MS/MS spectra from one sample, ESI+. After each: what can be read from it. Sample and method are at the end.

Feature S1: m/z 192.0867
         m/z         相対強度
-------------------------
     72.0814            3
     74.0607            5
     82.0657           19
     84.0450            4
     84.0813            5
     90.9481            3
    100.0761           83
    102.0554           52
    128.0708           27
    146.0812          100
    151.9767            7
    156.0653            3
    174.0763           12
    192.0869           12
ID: Ion C7H14NO5+, likely [M+H]+ of C7H13NO5; structure open. Likely class: Carboxylic acids and derivatives. Estimated probability 0.98. Retention 187 s.
Ranked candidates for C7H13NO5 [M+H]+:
- 0.20 CC(NC(C(=O)O)C(C)O)C(=O)O
- 0.80 something else
Peak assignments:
- 74.0607 = C3H8NO+
- 82.0657 = C5H8N+
- 84.0813 = C5H10N+
- 100.0761 = C5H10NO+ (loss of C2H4O4)
- 102.0554 = C4H8NO2+ (loss of C3H6O3)
- 128.0708 = C6H10NO2+ (loss of CH2O2 + H2O)
- 146.0812 = C6H12NO3+ (loss of CH2O2)
- 174.0763 = C7H12NO4+ (loss of H2O)
- 192.0869 = C7H14NO5+ precursor

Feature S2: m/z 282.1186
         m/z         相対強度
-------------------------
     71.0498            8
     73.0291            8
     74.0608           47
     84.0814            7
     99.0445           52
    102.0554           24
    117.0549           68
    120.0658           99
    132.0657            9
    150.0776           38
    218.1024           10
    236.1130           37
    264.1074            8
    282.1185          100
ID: Ion C10H20NO8+, likely [M+H]+ of C10H19NO8; structure open. Likely class: Carboxylic acids and derivatives. Estimated probability 0.98. Retention 179 s.
Ranked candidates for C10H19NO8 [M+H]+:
- 0.11 CC(O)C(NC(=O)C(O)CC(O)C(O)CO)C(=O)O (in silico)
- 0.89 something else
Peak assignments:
- 71.0498 = C4H7O+
- 73.0291 = C3H5O2+
- 74.0608 = C3H8NO+
- 84.0814 = C5H10N+
- 99.0445 = C5H7O2+
- 102.0554 = C4H8NO2+
- 117.0549 = C5H9O3+
- 120.0658 = C4H10NO3+
- 132.0657 = C5H10NO3+
- 218.1024 = C9H16NO5+ (loss of CH2O2 + H2O)
- 236.1130 = C9H18NO6+ (loss of CH2O2)
- 264.1074 = C10H18NO7+ (loss of H2O)
- 282.1185 = C10H20NO8+ precursor

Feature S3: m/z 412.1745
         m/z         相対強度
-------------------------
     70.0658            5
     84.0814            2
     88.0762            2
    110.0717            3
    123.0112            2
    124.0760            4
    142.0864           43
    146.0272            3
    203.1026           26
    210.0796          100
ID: Unassigned. Retention 194 s.

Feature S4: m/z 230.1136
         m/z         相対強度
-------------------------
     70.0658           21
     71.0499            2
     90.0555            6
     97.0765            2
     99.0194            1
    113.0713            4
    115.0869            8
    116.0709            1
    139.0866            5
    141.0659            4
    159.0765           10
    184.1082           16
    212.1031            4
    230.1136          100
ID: Composition C9H16N3O4+; not identified further. Estimated probability 0.99. Retention 191 s.
Peak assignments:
- 70.0658 = C4H8N+
- 71.0499 = C4H7O+
- 90.0555 = C3H8NO2+
- 97.0765 = C5H9N2+
- 99.0194 = C3H3N2O2+
- 113.0713 = C5H9N2O+
- 115.0869 = C5H11N2O+
- 116.0709 = C5H10NO2+
- 139.0866 = C7H11N2O+ (loss of C2H5NO3)
- 141.0659 = C6H9N2O2+ (loss of C3H7NO2)
- 159.0765 = C6H11N2O3+ (loss of C3H5NO)
- 184.1082 = C8H14N3O2+ (loss of CH2O2)
- 212.1031 = C9H14N3O3+ (loss of H2O)
- 230.1136 = C9H16N3O4+ precursor

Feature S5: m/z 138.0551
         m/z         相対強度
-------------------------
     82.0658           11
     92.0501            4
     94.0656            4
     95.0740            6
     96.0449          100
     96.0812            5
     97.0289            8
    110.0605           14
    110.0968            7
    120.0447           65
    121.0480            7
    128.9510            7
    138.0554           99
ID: Composition C7H8NO2+; not identified further. May be an in-source fragment. Estimated probability 0.99. Retention 192 s.
Peak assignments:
- 82.0658 = C5H8N+ (loss of C2O2)
- 96.0449 = C5H6NO+ (loss of C2H2O)
- 97.0289 = C5H5O2+ (loss of C2H3N)
- 110.0605 = C6H8NO+ (loss of CO)
- 120.0447 = C7H6NO+ (loss of H2O)
- 138.0554 = C7H8NO2+ precursor

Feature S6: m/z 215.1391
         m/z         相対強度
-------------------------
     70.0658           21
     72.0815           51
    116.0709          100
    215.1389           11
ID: Putatively Valylproline (C10H18N2O3, [M+H]+): CC(C)C(N)C(=O)N1CCCC1C(=O)O. Retention 177 s.
Peak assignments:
- 70.0658 = C4H8N+ pyrrolinium (proline/pyrrolidine immonium)
- 72.0815 = C4H10N+ valine immonium
- 116.0709 = C5H10NO2+ from *N1CCCC1C(=O)O
- 215.1389 = C10H19N2O3+ precursor

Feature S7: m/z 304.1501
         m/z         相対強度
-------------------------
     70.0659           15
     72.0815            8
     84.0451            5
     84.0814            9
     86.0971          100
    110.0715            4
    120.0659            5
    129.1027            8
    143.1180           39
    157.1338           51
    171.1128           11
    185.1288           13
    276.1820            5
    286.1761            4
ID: Ion C12H22N3O6+, likely [M+H]+ of C12H21N3O6; structure open. Estimated probability 0.97. Retention 183 s.
Ranked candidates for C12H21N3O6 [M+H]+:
- 0.10 Gly-Ile-Asp, CCC(C)C(NC(=O)CN)C(=O)NC(CC(=O)O)C(=O)O
- 0.06 Gly-Leu-Asp, CC(C)CC(NC(=O)CN)C(=O)NC(CC(=O)O)C(=O)O
- 0.84 something else
Peak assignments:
- 70.0659 = C4H8N+
- 72.0815 = C4H10N+
- 84.0451 = C4H6NO+
- 84.0814 = C5H10N+
- 86.0971 = C5H12N+
- 120.0659 = C4H10NO3+
- 129.1027 = C6H13N2O+
- 143.1180 = C7H15N2O+
- 157.1338 = C8H17N2O+
- 171.1128 = C8H15N2O2+
- 185.1288 = C9H17N2O2+

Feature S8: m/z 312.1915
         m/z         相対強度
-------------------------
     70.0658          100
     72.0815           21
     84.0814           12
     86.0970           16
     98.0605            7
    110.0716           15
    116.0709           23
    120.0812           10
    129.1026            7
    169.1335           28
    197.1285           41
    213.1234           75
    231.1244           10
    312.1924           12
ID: Level 3: C15H25N3O4 | [M+H]+ | Val-pro-pro or isomer | CC(C)C(N)C(=O)N1CCCC1C(=O)N1CCCC1C(=O)O. Compound class: Organic Polymers > Polypeptides. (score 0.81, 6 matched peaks). Retention 187 s.
Peak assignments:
- 70.0658 = C4H8N+
- 72.0815 = C4H10N+
- 116.0709 = C5H10NO2+
- 169.1335 = C9H17N2O+
- 197.1285 = C10H17N2O2+
- 213.1234 = C10H17N2O3+ (loss of C5H9NO)
- 312.1924 = C15H26N3O4+ precursor

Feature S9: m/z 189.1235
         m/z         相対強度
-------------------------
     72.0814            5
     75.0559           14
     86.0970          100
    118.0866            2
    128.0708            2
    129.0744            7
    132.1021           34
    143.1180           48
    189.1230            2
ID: Ion C8H17N2O3+, likely [M+H]+ of C8H16N2O3; structure open. Estimated probability 0.97. Retention 180 s.
Ranked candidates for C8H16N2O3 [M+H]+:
- 0.15 Gly-Ile, CCC(C)C(NC(=O)CN)C(=O)O
- 0.12 Gly-Leu, CC(C)CC(NC(=O)CN)C(=O)O
- 0.73 something else
Peak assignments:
- 72.0814 = C4H10N+
- 75.0559 = C2H7N2O+
- 86.0970 = C5H12N+
- 132.1021 = C6H14NO2+ (loss of C2H3NO)
- 143.1180 = C7H15N2O+ (loss of CH2O2)
- 189.1230 = C8H17N2O3+ precursor

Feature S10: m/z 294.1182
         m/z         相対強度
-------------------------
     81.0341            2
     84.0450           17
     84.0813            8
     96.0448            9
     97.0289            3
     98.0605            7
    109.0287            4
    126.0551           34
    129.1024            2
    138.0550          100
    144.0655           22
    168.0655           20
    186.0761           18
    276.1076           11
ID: N-Acetylmuramic Acid, C11H19NO8, [M+H]+, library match (level 2). SMILES CC(=O)NC1C(O)OC(CO)C(O)C1OC(C)C(=O)O. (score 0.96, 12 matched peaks). Retention 191 s.
Peak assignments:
- 81.0341 = C5H5O+
- 84.0450 = C4H6NO+
- 96.0448 = C5H6NO+
- 97.0289 = C5H5O2+
- 98.0605 = C5H8NO+
- 109.0287 = C6H5O2+
- 126.0551 = C6H8NO2+
- 138.0550 = C7H8NO2+
- 144.0655 = C6H10NO3+
- 168.0655 = C8H10NO3+
- 186.0761 = C8H12NO4+
- 276.1076 = C11H18NO7+ (loss of H2O)

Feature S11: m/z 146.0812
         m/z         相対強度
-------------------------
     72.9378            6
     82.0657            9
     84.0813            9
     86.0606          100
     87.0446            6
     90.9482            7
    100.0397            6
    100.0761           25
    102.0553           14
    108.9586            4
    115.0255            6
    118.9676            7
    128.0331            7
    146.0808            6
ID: Composition C6H12NO3+; not identified further. Estimated probability 1.00. Retention 188 s.
Peak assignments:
- 82.0657 = C5H8N+ (loss of CH2O2 + H2O)
- 84.0813 = C5H10N+ (loss of CH2O3)
- 86.0606 = C4H8NO+ (loss of C2H4O2)
- 87.0446 = C4H7O2+ (loss of C2H5NO)
- 100.0397 = C4H6NO2+ (loss of C2H6O)
- 100.0761 = C5H10NO+ (loss of CH2O2)
- 102.0553 = C4H8NO2+ (loss of C2H4O)
- 146.0808 = C6H12NO3+ precursor

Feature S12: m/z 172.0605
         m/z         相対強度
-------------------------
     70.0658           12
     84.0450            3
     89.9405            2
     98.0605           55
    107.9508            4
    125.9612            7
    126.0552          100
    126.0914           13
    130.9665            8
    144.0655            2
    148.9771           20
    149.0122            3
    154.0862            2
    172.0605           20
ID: Composition C7H10NO4+; not identified further. Estimated probability 1.00. Retention 178 s.
Ranked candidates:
- 0.30 N-acetyl-dl-glutamic acid, CC(=O)NC(CCC(=O)O)C(=O)O as [M+H-H2O]+
- 0.09 2-[formyl(methyl)amino]pentanedioic acid, CN(C=O)C(CCC(=O)O)C(=O)O as [M+H-H2O]+
- 0.06 4-(1-carboxyethylamino)-4-oxobutanoic acid, CC(NC(=O)CCC(=O)O)C(=O)O as [M+H-H2O]+
- 0.04 2,3,4,5-tetrahydrodipicolinic acid, O=C(O)C1=NC(C(=O)O)CCC1 as [M+H]+
- 0.51 something else
Peak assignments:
- 70.0658 = C4H8N+
- 98.0605 = C5H8NO+ (loss of C2H2O3)
- 126.0552 = C6H8NO2+ (loss of CH2O2)
- 172.0605 = C7H10NO4+ precursor

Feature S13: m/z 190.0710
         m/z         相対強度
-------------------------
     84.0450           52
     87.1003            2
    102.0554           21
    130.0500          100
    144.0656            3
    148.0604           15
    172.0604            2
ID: Putatively N-acetyl-dl-glutamic acid (C7H11NO5, [M+H]+): CC(=O)NC(CCC(=O)O)C(=O)O. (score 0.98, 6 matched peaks). Retention 190 s.
Peak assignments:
- 84.0450 = C4H6NO+
- 102.0554 = C4H8NO2+ (loss of C3H4O3)
- 130.0500 = C5H8NO3+ from *CC(NC(C)=O)C(=O)O
- 144.0656 = C6H10NO3+ (loss of CH2O2)
- 148.0604 = C5H10NO4+ (loss of C2H2O)
- 172.0604 = C7H10NO4+ (loss of H2O)

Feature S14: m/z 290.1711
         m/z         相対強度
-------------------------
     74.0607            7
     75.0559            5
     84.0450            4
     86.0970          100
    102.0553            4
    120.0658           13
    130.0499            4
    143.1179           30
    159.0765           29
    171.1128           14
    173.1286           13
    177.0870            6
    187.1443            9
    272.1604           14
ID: Ion C12H24N3O5+, likely [M+H]+ of C12H23N3O5; structure open. Estimated probability 0.98. Retention 188 s.
Ranked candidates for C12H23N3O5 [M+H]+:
- 0.23 Gly-Ile-Thr, CCC(C)C(NC(=O)CN)C(=O)NC(C(=O)O)C(C)O
- 0.05 Gly-Leu-Thr, CC(C)CC(NC(=O)CN)C(=O)NC(C(=O)O)C(C)O
- 0.72 something else
Peak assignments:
- 74.0607 = C3H8NO+
- 75.0559 = C2H7N2O+
- 84.0450 = C4H6NO+
- 86.0970 = C5H12N+
- 120.0658 = C4H10NO3+
- 143.1179 = C7H15N2O+
- 159.0765 = C6H11N2O3+
- 171.1128 = C8H15N2O2+
- 173.1286 = C8H17N2O2+
- 177.0870 = C6H13N2O4+
- 187.1443 = C9H19N2O2+
- 272.1604 = C12H22N3O4+ (loss of H2O)

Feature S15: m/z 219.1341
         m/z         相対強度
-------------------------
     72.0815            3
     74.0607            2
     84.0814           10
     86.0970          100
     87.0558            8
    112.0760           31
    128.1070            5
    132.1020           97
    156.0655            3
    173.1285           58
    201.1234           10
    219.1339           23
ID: Ion C9H19N2O4+, likely [M+H]+ of C9H18N2O4; structure open. Likely class: Carboxylic acids and derivatives. Estimated probability 0.95. Retention 180 s.
Ranked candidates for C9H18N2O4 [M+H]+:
- 0.30 Serylleucine, CC(C)CC(NC(=O)C(N)CO)C(=O)O
- 0.06 Ser-Ile, CCC(C)C(NC(=O)C(N)CO)C(=O)O
- 0.64 something else
Peak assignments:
- 84.0814 = C5H10N+
- 86.0970 = C5H12N+
- 87.0558 = C3H7N2O+
- 112.0760 = C6H10NO+
- 128.1070 = C7H14NO+ (loss of C2H5NO3)
- 132.1020 = C6H14NO2+ (loss of C3H5NO2)
- 173.1285 = C8H17N2O2+ (loss of CH2O2)
- 201.1234 = C9H17N2O3+ (loss of H2O)
- 219.1339 = C9H19N2O4+ precursor

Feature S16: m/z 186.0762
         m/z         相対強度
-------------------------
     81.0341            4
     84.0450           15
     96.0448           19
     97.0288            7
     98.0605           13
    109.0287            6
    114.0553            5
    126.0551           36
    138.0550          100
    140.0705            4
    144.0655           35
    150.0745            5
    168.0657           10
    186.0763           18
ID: Composition C8H12NO4+; not identified further. Likely class: Organooxygen compounds. Estimated probability 1.00. Co-elutes with S10, which gives this ion as a fragment: possibly formed in the source. Retention 193 s.
Peak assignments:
- 81.0341 = C5H5O+
- 84.0450 = C4H6NO+
- 96.0448 = C5H6NO+ (loss of C3H6O3)
- 97.0288 = C5H5O2+ (loss of C3H7NO2)
- 98.0605 = C5H8NO+ (loss of C3H4O3)
- 109.0287 = C6H5O2+ (loss of C2H7NO2)
- 114.0553 = C5H8NO2+ (loss of C3H4O2)
- 126.0551 = C6H8NO2+ (loss of C2H4O2)
- 138.0550 = C7H8NO2+ (loss of CH4O2)
- 144.0655 = C6H10NO3+ (loss of C2H2O)
- 168.0657 = C8H10NO3+ (loss of H2O)
- 186.0763 = C8H12NO4+ precursor

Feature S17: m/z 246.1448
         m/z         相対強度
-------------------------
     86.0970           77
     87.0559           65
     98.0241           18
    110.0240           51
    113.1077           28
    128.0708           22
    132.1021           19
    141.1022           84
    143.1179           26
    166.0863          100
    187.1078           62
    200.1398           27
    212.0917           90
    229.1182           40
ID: Ion C10H20N3O4+, likely [M+H]+ of C10H19N3O4; structure open. Likely class: Carboxylic acids and derivatives. Estimated probability 0.98. Retention 184 s.
Ranked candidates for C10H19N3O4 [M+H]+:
- 0.18 Asparaginyl-Isoleucine, CCC(C)C(NC(=O)C(N)CC(N)=O)C(=O)O
- 0.04 Asn-Leu, CC(C)CC(NC(=O)C(N)CC(N)=O)C(=O)O
- 0.78 something else
Peak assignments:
- 86.0970 = C5H12N+
- 87.0559 = C3H7N2O+
- 98.0241 = C4H4NO2+
- 110.0240 = C5H4NO2+
- 113.1077 = C6H13N2+
- 128.0708 = C6H10NO2+
- 132.1021 = C6H14NO2+
- 141.1022 = C7H13N2O+
- 143.1179 = C7H15N2O+
- 166.0863 = C9H12NO2+ (loss of CH8N2O2)
- 187.1078 = C8H15N2O3+ (loss of C2H5NO)
- 200.1398 = C9H18N3O2+ (loss of CH2O2)
- 229.1182 = C10H17N2O4+ (loss of NH3)

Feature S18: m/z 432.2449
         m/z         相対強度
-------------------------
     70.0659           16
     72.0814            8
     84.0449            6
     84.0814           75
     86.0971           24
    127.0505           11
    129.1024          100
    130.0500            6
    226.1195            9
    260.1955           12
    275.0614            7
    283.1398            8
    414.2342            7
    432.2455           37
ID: Ion C18H34N5O7+, likely [M+H]+ of C18H33N5O7; structure open. Likely class: Polypeptides. Estimated probability 0.96. Retention 172 s.
Peak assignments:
- 70.0659 = C4H8N+
- 72.0814 = C4H10N+
- 84.0449 = C4H6NO+
- 84.0814 = C5H10N+
- 86.0971 = C5H12N+
- 127.0505 = C5H7N2O2+
- 129.1024 = C6H13N2O+
- 130.0500 = C5H8NO3+
- 226.1195 = C10H16N3O3+
- 283.1398 = C12H19N4O4+
- 414.2342 = C18H32N5O6+ (loss of H2O)
- 432.2455 = C18H34N5O7+ precursor

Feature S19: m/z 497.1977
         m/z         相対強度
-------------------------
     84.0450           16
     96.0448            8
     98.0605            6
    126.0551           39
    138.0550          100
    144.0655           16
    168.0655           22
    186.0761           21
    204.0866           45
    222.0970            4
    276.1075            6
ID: [M+H]+, C19H32N2O13, CC(=O)NC1C(OC2C(CO)OC(O)C(NC(C)=O)C2OC(C)C(=O)O)OC(CO)C(O)C1O, (NAG)(NAM)-None [level 2]. (Organic oxygen compounds / Organooxygen compounds). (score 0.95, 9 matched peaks). Retention 194 s.
Peak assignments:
- 84.0450 = C4H6NO+
- 98.0605 = C5H8NO+
- 126.0551 = C6H8NO2+
- 138.0550 = C7H8NO2+
- 144.0655 = C6H10NO3+
- 168.0655 = C8H10NO3+
- 186.0761 = C8H12NO4+
- 204.0866 = C8H14NO5+ HexNAc oxonium
- 276.1075 = C11H18NO7+ from *C1C(CO)OC(O)C(NC(C)=O)C1OC(C)C(=O)O

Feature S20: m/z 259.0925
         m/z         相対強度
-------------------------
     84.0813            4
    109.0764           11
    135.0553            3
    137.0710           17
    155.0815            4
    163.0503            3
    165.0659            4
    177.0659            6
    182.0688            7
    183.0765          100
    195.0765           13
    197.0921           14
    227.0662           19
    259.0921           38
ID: Ion C10H15N2O6+, likely [M+H]+ of C10H14N2O6; structure open. Likely class: Carboxylic acids and derivatives. Estimated probability 0.93. Retention 194 s.
Peak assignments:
- 109.0764 = C6H9N2+
- 137.0710 = C7H9N2O+
- 155.0815 = C7H11N2O2+
- 165.0659 = C8H9N2O2+ (loss of C2H6O4)
- 177.0659 = C9H9N2O2+ (loss of CH6O4)
- 183.0765 = C8H11N2O3+ (loss of C2H4O3)
- 195.0765 = C9H11N2O3+ (loss of CH2O2 + H2O)
- 197.0921 = C9H13N2O3+ (loss of CH2O3)
- 227.0662 = C9H11N2O5+ (loss of CH4O)
- 259.0921 = C10H15N2O6+ precursor

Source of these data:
Sample metadata: run type: blank
Project: Streptomyces clavuligerus Lab
